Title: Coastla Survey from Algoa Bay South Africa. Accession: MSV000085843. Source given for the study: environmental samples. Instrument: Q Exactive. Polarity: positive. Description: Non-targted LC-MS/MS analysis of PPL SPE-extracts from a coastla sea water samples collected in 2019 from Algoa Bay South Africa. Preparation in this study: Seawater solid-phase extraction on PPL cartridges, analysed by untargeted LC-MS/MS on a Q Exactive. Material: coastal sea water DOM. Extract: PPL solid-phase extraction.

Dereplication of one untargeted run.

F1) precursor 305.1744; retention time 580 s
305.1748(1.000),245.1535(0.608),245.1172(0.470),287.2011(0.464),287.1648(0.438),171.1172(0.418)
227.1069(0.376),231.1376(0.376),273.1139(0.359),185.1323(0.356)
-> Ion formula C18H25O4+; adduct and structure open. (p = 1.00).
Peak assignments: m/z 171.1172 C13H15+ (loss of C5H10O4); m/z 185.1323 C14H17+ (loss of C4H8O4); m/z 227.1069 C15H15O2+ (loss of C3H10O2); m/z 231.1376 C15H19O2+ (loss of C3H6O2); m/z 245.1172 C15H17O3+ (loss of C3H8O); m/z 245.1535 C16H21O2+ (loss of C2H4O2); m/z 287.1648 C18H23O3+ (loss of H2O); m/z 305.1748 C18H25O4+ (precursor)

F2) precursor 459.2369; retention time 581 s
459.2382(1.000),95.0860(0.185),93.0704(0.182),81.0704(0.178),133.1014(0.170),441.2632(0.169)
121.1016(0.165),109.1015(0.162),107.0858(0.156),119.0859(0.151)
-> Ion formula C26H35O7+; adduct and structure open. (p = 0.97).
Peak assignments: m/z 81.0704 C6H9+; m/z 93.0704 C7H9+; m/z 95.0860 C7H11+; m/z 107.0858 C8H11+; m/z 109.1015 C8H13+; m/z 119.0859 C9H11+; m/z 459.2382 C26H35O7+ (precursor)
Possible structures for C26H34O7 [M+H]+ (probability): COC(=O)C12C(=O)C(C)(O)C(=O)C1(C)C(C)=CC1C3(C)CCC(=O)C(C)(C)C3C(=O)CC12C (0.18); Asperterpene M, C=C1CC2C3(C)CCC(=O)C(C)(C)C3C(=O)CC2(C)C2(C(=O)OC)C(=O)C(C)OC(=O)C12C (0.04); other (0.78)

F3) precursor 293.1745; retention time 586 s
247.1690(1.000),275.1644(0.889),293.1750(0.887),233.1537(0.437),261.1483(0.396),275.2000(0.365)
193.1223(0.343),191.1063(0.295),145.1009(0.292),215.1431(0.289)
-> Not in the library, but it fragments like Damsin (C=C1C(=O)OC2C1CCC(C)C1CCC(=O)C12C) offset by +44.0262 = +C2H4O. 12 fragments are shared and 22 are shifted. That gives C17H24O4 ([M+H]+). The link is tentative.
Peak assignments: m/z 191.1063 C12H15O2+ (loss of C5H10O2); m/z 215.1431 C15H19O+ (loss of C2H6O3); m/z 233.1537 C15H21O2+ (loss of C2H4O2); m/z 247.1690 C16H23O2+ (loss of CH2O2); m/z 275.1644 C17H23O3+ (loss of H2O); m/z 293.1750 C17H25O4+ (precursor)

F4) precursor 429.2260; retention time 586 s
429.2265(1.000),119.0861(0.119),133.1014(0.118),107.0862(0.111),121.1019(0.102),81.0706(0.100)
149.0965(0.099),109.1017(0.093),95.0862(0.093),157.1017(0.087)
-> Ion formula probably C25H33O6+. (p = 0.81).
Peak assignments: m/z 81.0706 C6H9+; m/z 95.0862 C7H11+; m/z 107.0862 C8H11+; m/z 109.1017 C8H13+; m/z 119.0861 C9H11+; m/z 149.0965 C10H13O+; m/z 157.1017 C12H13+; m/z 429.2265 C25H33O6+ (precursor)

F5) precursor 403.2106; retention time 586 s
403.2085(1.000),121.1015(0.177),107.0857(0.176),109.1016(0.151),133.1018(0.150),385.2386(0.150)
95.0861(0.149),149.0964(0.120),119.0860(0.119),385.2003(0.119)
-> No confident match or formula.

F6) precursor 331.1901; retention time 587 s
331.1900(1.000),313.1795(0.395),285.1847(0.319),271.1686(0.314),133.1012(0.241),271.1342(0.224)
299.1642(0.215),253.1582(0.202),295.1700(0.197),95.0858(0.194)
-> Ion formula C20H27O4+; adduct and structure open. (p = 1.00).
Peak assignments: m/z 95.0858 C7H11+; m/z 253.1582 C18H21O+ (loss of C2H6O3); m/z 271.1342 C17H19O3+ (loss of C3H8O); m/z 285.1847 C19H25O2+ (loss of CH2O2); m/z 295.1700 C20H23O2+ (loss of 2 H2O); m/z 299.1642 C19H23O3+ (loss of CH4O); m/z 313.1795 C20H25O3+ (loss of H2O); m/z 331.1900 C20H27O4+ (precursor)

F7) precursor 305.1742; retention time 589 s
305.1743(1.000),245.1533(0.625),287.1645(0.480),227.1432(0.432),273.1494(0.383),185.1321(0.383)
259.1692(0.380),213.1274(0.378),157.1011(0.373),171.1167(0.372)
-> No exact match. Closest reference: Damsin, C=C1C(=O)OC2C1CCC(C)C1CCC(=O)C12C ([M+H]+ 249.1485), shifted by +56.0262 (+C3H4O). (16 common, 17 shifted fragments) Ion C18H25O4+, neutral C18H24O4. Treat the relationship as a lead only.
Peak assignments: m/z 157.1011 C12H13+ (loss of C6H12O4); m/z 171.1167 C13H15+ (loss of C5H10O4); m/z 185.1321 C14H17+ (loss of C4H8O4); m/z 213.1274 C15H17O+ (loss of C3H8O3); m/z 227.1432 C16H19O+ (loss of C2H6O3); m/z 245.1533 C16H21O2+ (loss of C2H4O2); m/z 259.1692 C17H23O2+ (loss of CH2O2); m/z 287.1645 C18H23O3+ (loss of H2O); m/z 305.1743 C18H25O4+ (precursor)

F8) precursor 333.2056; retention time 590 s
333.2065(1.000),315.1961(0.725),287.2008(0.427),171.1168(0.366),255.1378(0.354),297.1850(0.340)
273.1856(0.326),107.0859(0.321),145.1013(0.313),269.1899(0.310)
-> Ion formula C20H29O4+; adduct and structure open. (p = 1.00).
Peak assignments: m/z 107.0859 C8H11+; m/z 171.1168 C13H15+ (loss of C7H14O4); m/z 255.1378 C17H19O2+ (loss of C3H10O2); m/z 269.1899 C19H25O+ (loss of CH2O2 + H2O); m/z 273.1856 C18H25O2+ (loss of C2H4O2); m/z 287.2008 C19H27O2+ (loss of CH2O2); m/z 297.1850 C20H25O2+ (loss of 2 H2O); m/z 315.1961 C20H27O3+ (loss of H2O); m/z 333.2065 C20H29O4+ (precursor)

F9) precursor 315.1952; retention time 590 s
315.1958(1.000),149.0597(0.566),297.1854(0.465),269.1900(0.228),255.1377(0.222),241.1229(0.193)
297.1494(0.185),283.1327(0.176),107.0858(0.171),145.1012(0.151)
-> Ion formula C20H27O3+; adduct and structure open. (p = 1.00).
Peak assignments: m/z 107.0858 C8H11+; m/z 149.0597 C9H9O2+ (loss of C11H18O); m/z 241.1229 C16H17O2+ (loss of C4H10O); m/z 255.1377 C17H19O2+ (loss of C3H8O); m/z 269.1900 C19H25O+ (loss of CH2O2); m/z 297.1854 C20H25O2+ (loss of H2O); m/z 315.1958 C20H27O3+ (precursor)

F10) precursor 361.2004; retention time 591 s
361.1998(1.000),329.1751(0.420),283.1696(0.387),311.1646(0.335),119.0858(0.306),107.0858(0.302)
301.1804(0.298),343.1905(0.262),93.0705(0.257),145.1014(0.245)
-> Ion formula C21H29O5+; adduct and structure open. (p = 1.00).
Peak assignments: m/z 93.0705 C7H9+; m/z 107.0858 C8H11+; m/z 119.0858 C9H11+; m/z 283.1696 C19H23O2+ (loss of C2H6O3); m/z 301.1804 C19H25O3+ (loss of C2H4O2); m/z 311.1646 C20H23O3+ (loss of CH6O2); m/z 329.1751 C20H25O4+ (loss of CH4O); m/z 343.1905 C21H27O4+ (loss of H2O); m/z 361.1998 C21H29O5+ (precursor)

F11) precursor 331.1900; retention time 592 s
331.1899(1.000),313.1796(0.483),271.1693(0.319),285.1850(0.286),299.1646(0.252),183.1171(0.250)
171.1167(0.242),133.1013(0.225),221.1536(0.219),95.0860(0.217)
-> Ion formula C20H27O4+; adduct and structure open. (p = 0.99).
Peak assignments: m/z 95.0860 C7H11+; m/z 171.1167 C13H15+ (loss of C7H12O4); m/z 183.1171 C14H15+ (loss of C6H12O4); m/z 221.1536 C14H21O2+ (loss of C6H6O2); m/z 271.1693 C18H23O2+ (loss of C2H4O2); m/z 285.1850 C19H25O2+ (loss of CH2O2); m/z 299.1646 C19H23O3+ (loss of CH4O); m/z 313.1796 C20H25O3+ (loss of H2O); m/z 331.1899 C20H27O4+ (precursor)

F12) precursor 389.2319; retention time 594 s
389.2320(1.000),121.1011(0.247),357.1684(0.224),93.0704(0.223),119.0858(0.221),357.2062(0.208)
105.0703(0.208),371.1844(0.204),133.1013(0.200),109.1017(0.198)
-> Ion formula C23H33O5+; adduct and structure open. (p = 0.97).
Peak assignments: m/z 93.0704 C7H9+; m/z 105.0703 C8H9+; m/z 109.1017 C8H13+; m/z 119.0858 C9H11+; m/z 357.2062 C22H29O4+ (loss of CH4O); m/z 389.2320 C23H33O5+ (precursor)
Possible structures (probability): COC1=CC(C)C2CC3OC(=O)CC4C(C)C(OC)C(OC)C(C2(C)C1=O)C34C as [M+H-H2O]+ (0.06); COC1OC23CC(=O)C4C1(CCC1(C)C(=O)CCC41C)C2CCC(=O)C3(C)C as [M+H]+ (0.06); other (0.88)

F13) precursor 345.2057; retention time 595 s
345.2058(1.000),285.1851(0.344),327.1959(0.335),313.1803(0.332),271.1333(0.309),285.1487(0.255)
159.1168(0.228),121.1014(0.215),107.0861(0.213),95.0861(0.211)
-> Ion formula C21H29O4+; adduct and structure open. (p = 0.99).
Peak assignments: m/z 95.0861 C7H11+; m/z 107.0861 C8H11+; m/z 271.1333 C17H19O3+ (loss of C4H10O); m/z 285.1487 C18H21O3+ (loss of C3H8O); m/z 285.1851 C19H25O2+ (loss of C2H4O2); m/z 313.1803 C20H25O3+ (loss of CH4O); m/z 327.1959 C21H27O3+ (loss of H2O); m/z 345.2058 C21H29O4+ (precursor)

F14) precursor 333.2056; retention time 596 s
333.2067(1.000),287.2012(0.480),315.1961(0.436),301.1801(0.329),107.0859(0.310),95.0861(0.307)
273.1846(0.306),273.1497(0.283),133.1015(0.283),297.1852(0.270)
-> Ion formula C20H29O4+; adduct and structure open. (p = 1.00).
Peak assignments: m/z 95.0861 C7H11+; m/z 107.0859 C8H11+; m/z 273.1497 C17H21O3+ (loss of C3H8O); m/z 273.1846 C18H25O2+ (loss of C2H4O2); m/z 287.2012 C19H27O2+ (loss of CH2O2); m/z 297.1852 C20H25O2+ (loss of 2 H2O); m/z 301.1801 C19H25O3+ (loss of CH4O); m/z 315.1961 C20H27O3+ (loss of H2O); m/z 333.2067 C20H29O4+ (precursor)

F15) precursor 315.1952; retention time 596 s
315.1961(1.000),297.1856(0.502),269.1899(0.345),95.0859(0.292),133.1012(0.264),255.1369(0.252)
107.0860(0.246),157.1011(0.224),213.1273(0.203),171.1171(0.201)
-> Ion formula C20H27O3+; adduct and structure open. (p = 1.00).
Peak assignments: m/z 95.0859 C7H11+; m/z 107.0860 C8H11+; m/z 157.1011 C12H13+ (loss of C8H14O3); m/z 171.1171 C13H15+ (loss of C7H12O3); m/z 213.1273 C15H17O+ (loss of C5H10O2); m/z 269.1899 C19H25O+ (loss of CH2O2); m/z 297.1856 C20H25O2+ (loss of H2O); m/z 315.1961 C20H27O3+ (precursor)

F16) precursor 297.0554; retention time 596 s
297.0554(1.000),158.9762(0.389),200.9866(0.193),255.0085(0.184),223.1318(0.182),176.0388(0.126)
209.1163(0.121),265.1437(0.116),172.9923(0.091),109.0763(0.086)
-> [M+H]+ of C14H14Cl2N2O: imazalil, C=CCOC(Cn1ccnc1)c1ccc(Cl)cc1Cl, or an isomer much like it. (p = 0.94).
Peak assignments: m/z 109.0763 C6H9N2+ (loss of C8H6Cl2O); m/z 158.9762 C7H5Cl2+ (loss of C7H10N2O); m/z 172.9923 C8H7Cl2+ (loss of C6H8N2O); m/z 176.0388 C11H9Cl+•; m/z 200.9866 C9H7Cl2O+ (loss of C5H8N2); m/z 255.0085 C11H9Cl2N2O+ (loss of C3H6); m/z 297.0554 C14H15Cl2N2O+ (precursor)
Possible structures for C14H14Cl2N2O [M+H]+ (probability): imazalil, C=CCOC(Cn1ccnc1)c1ccc(Cl)cc1Cl (0.45); other (0.55)

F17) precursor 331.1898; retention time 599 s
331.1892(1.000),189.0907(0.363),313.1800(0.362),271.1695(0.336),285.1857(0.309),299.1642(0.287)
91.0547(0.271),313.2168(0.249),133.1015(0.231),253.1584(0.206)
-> Ion formula C20H27O4+; adduct and structure open. (p = 1.00).
Peak assignments: m/z 91.0547 C7H7+; m/z 189.0907 C12H13O2+ (loss of C8H14O2); m/z 253.1584 C18H21O+ (loss of C2H6O3); m/z 271.1695 C18H23O2+ (loss of C2H4O2); m/z 285.1857 C19H25O2+ (loss of CH2O2); m/z 299.1642 C19H23O3+ (loss of CH4O); m/z 313.1800 C20H25O3+ (loss of H2O); m/z 331.1892 C20H27O4+ (precursor)

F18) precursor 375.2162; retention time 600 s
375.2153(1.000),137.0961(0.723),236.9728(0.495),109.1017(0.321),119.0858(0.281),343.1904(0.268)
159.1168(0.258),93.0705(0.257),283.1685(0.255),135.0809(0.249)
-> Ion formula C22H31O5+; adduct and structure open. (p = 1.00).
Peak assignments: m/z 93.0705 C7H9+; m/z 109.1017 C8H13+; m/z 119.0858 C9H11+; m/z 137.0961 C9H13O+; m/z 343.1904 C21H27O4+ (loss of CH4O); m/z 375.2153 C22H31O5+ (precursor)

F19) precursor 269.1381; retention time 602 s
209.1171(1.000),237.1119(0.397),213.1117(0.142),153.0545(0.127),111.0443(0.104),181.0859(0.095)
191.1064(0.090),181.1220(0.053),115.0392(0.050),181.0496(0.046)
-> Ion formula C14H21O5+; adduct and structure open. (p = 1.00).
Peak assignments: m/z 111.0443 C6H7O2+ (loss of C8H14O3); m/z 115.0392 C5H7O3+ (loss of C9H14O2); m/z 153.0545 C8H9O3+ (loss of C6H12O2); m/z 181.0496 C9H9O4+ (loss of C5H12O); m/z 181.0859 C10H13O3+ (loss of C4H8O2); m/z 181.1220 C11H17O2+ (loss of C3H4O3); m/z 191.1064 C12H15O2+ (loss of C2H6O3); m/z 209.1171 C12H17O3+ (loss of C2H4O2); m/z 213.1117 C11H17O4+ (loss of C3H4O); m/z 237.1119 C13H17O4+ (loss of CH4O)

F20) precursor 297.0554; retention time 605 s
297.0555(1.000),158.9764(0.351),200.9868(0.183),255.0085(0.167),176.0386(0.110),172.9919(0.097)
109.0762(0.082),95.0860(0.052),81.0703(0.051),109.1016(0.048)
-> [M+H]+ of C14H14Cl2N2O: imazalil, C=CCOC(Cn1ccnc1)c1ccc(Cl)cc1Cl, or an isomer much like it. Likely class: Benzene and substituted derivatives. (p = 0.98).
Peak assignments: m/z 81.0703 C6H9+; m/z 95.0860 C7H11+; m/z 109.0762 C6H9N2+ (loss of C8H6Cl2O); m/z 109.1016 C8H13+ (loss of C6H2Cl2N2O); m/z 158.9764 C7H5Cl2+ (loss of C7H10N2O); m/z 172.9919 C8H7Cl2+ (loss of C6H8N2O); m/z 176.0386 C11H9Cl+•; m/z 200.9868 C9H7Cl2O+ (loss of C5H8N2); m/z 255.0085 C11H9Cl2N2O+ (loss of C3H6); m/z 297.0555 C14H15Cl2N2O+ (precursor)
Possible structures for C14H14Cl2N2O [M+H]+ (probability): imazalil, C=CCOC(Cn1ccnc1)c1ccc(Cl)cc1Cl (0.47); other (0.53)

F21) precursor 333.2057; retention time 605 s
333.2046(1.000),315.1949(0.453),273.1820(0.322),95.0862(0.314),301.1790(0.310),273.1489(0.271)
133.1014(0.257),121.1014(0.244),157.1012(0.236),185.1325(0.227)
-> Ion formula C20H29O4+; adduct and structure open. (p = 0.99).
Peak assignments: m/z 95.0862 C7H11+; m/z 157.1012 C12H13+ (loss of C8H16O4); m/z 185.1325 C14H17+ (loss of C6H12O4); m/z 273.1489 C17H21O3+ (loss of C3H8O); m/z 315.1949 C20H27O3+ (loss of H2O); m/z 333.2046 C20H29O4+ (precursor)

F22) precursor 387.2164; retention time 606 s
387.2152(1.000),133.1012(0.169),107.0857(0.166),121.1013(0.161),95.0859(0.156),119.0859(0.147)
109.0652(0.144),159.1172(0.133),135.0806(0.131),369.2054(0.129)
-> Ion formula C23H31O5+; adduct and structure open. (p = 1.00).
Peak assignments: m/z 95.0859 C7H11+; m/z 107.0857 C8H11+; m/z 109.0652 C7H9O+; m/z 119.0859 C9H11+; m/z 369.2054 C23H29O4+ (loss of H2O); m/z 387.2152 C23H31O5+ (precursor)

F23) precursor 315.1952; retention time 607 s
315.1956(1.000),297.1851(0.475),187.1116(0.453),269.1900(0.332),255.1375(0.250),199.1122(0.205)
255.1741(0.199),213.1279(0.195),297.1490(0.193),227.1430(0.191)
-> Ion formula C20H27O3+; adduct and structure open. Likely class: Prenol lipids. (p = 1.00).
Peak assignments: m/z 187.1116 C13H15O+ (loss of C7H12O2); m/z 199.1122 C14H15O+ (loss of C6H12O2); m/z 213.1279 C15H17O+ (loss of C5H10O2); m/z 227.1430 C16H19O+ (loss of C4H8O2); m/z 255.1375 C17H19O2+ (loss of C3H8O); m/z 255.1741 C18H23O+ (loss of C2H4O2); m/z 269.1900 C19H25O+ (loss of CH2O2); m/z 297.1851 C20H25O2+ (loss of H2O); m/z 315.1956 C20H27O3+ (precursor)

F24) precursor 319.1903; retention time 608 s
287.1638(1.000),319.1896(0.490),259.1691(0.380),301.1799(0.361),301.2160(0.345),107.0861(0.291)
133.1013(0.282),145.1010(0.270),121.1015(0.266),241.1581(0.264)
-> Ion formula C19H27O4+; adduct and structure open. (p = 1.00).
Peak assignments: m/z 107.0861 C8H11+; m/z 259.1691 C17H23O2+ (loss of C2H4O2); m/z 287.1638 C18H23O3+ (loss of CH4O); m/z 301.1799 C19H25O3+ (loss of H2O); m/z 319.1896 C19H27O4+ (precursor)

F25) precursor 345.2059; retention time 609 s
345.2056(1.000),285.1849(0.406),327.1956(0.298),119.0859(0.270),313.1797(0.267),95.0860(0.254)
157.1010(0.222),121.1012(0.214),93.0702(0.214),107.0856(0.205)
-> Ion formula C21H29O4+; adduct and structure open. (p = 1.00).
Peak assignments: m/z 93.0702 C7H9+; m/z 95.0860 C7H11+; m/z 107.0856 C8H11+; m/z 119.0859 C9H11+; m/z 157.1010 C12H13+ (loss of C9H16O4); m/z 285.1849 C19H25O2+ (loss of C2H4O2); m/z 313.1797 C20H25O3+ (loss of CH4O); m/z 327.1956 C21H27O3+ (loss of H2O); m/z 345.2056 C21H29O4+ (precursor)

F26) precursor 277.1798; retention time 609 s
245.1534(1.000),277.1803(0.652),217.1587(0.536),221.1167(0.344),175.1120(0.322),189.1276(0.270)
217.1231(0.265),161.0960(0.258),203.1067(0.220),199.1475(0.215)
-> Ion formula C17H25O3+; adduct and structure open. (p = 1.00).
Peak assignments: m/z 161.0960 C11H13O+ (loss of C6H12O2); m/z 175.1120 C12H15O+ (loss of C5H10O2); m/z 189.1276 C13H17O+ (loss of C4H8O2); m/z 199.1475 C15H19+ (loss of C2H6O3); m/z 203.1067 C13H15O2+ (loss of C4H10O); m/z 217.1231 C14H17O2+ (loss of C3H8O); m/z 217.1587 C15H21O+ (loss of C2H4O2); m/z 221.1167 C13H17O3+ (loss of C4H8); m/z 245.1534 C16H21O2+ (loss of CH4O); m/z 277.1803 C17H25O3+ (precursor)

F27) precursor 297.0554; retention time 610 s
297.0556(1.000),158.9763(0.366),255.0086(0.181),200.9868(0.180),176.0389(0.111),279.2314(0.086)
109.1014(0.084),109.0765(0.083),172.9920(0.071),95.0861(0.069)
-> [M+H]+ of C14H14Cl2N2O: imazalil, C=CCOC(Cn1ccnc1)c1ccc(Cl)cc1Cl, or an isomer much like it. Likely class: Benzene and substituted derivatives. (p = 0.98).
Peak assignments: m/z 95.0861 C7H11+; m/z 109.0765 C6H9N2+ (loss of C8H6Cl2O); m/z 109.1014 C8H13+ (loss of C6H2Cl2N2O); m/z 158.9763 C7H5Cl2+ (loss of C7H10N2O); m/z 172.9920 C8H7Cl2+ (loss of C6H8N2O); m/z 176.0389 C11H9Cl+•; m/z 200.9868 C9H7Cl2O+ (loss of C5H8N2); m/z 255.0086 C11H9Cl2N2O+ (loss of C3H6); m/z 297.0556 C14H15Cl2N2O+ (precursor)
Possible structures for C14H14Cl2N2O [M+H]+ (probability): imazalil, C=CCOC(Cn1ccnc1)c1ccc(Cl)cc1Cl (0.47); other (0.53)

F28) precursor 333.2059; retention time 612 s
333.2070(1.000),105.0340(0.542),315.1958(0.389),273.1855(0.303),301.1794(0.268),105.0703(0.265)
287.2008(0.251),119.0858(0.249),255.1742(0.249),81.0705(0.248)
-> Ion formula C20H29O4+; adduct and structure open. (p = 1.00).
Peak assignments: m/z 81.0705 C6H9+; m/z 105.0340 C7H5O+; m/z 105.0703 C8H9+; m/z 119.0858 C9H11+; m/z 255.1742 C18H23O+ (loss of C2H6O3); m/z 273.1855 C18H25O2+ (loss of C2H4O2); m/z 287.2008 C19H27O2+ (loss of CH2O2); m/z 301.1794 C19H25O3+ (loss of CH4O); m/z 315.1958 C20H27O3+ (loss of H2O); m/z 333.2070 C20H29O4+ (precursor)

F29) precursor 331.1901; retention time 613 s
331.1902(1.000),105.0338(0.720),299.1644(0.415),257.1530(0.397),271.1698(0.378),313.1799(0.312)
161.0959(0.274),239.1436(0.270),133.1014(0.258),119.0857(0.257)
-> Ion formula C20H27O4+; adduct and structure open. (p = 0.99).
Peak assignments: m/z 105.0338 C7H5O+; m/z 119.0857 C9H11+; m/z 161.0959 C11H13O+ (loss of C9H14O3); m/z 239.1436 C17H19O+ (loss of C3H8O3); m/z 271.1698 C18H23O2+ (loss of C2H4O2); m/z 299.1644 C19H23O3+ (loss of CH4O); m/z 313.1799 C20H25O3+ (loss of H2O); m/z 331.1902 C20H27O4+ (precursor)

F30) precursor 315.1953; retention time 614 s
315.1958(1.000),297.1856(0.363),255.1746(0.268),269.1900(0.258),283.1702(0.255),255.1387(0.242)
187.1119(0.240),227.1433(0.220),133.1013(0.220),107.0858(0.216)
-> Ion formula C20H27O3+; adduct and structure open. (p = 1.00).
Peak assignments: m/z 107.0858 C8H11+; m/z 187.1119 C13H15O+ (loss of C7H12O2); m/z 227.1433 C16H19O+ (loss of C4H8O2); m/z 255.1387 C17H19O2+ (loss of C3H8O); m/z 255.1746 C18H23O+ (loss of C2H4O2); m/z 269.1900 C19H25O+ (loss of CH2O2); m/z 283.1702 C19H23O2+ (loss of CH4O); m/z 297.1856 C20H25O2+ (loss of H2O); m/z 315.1958 C20H27O3+ (precursor)
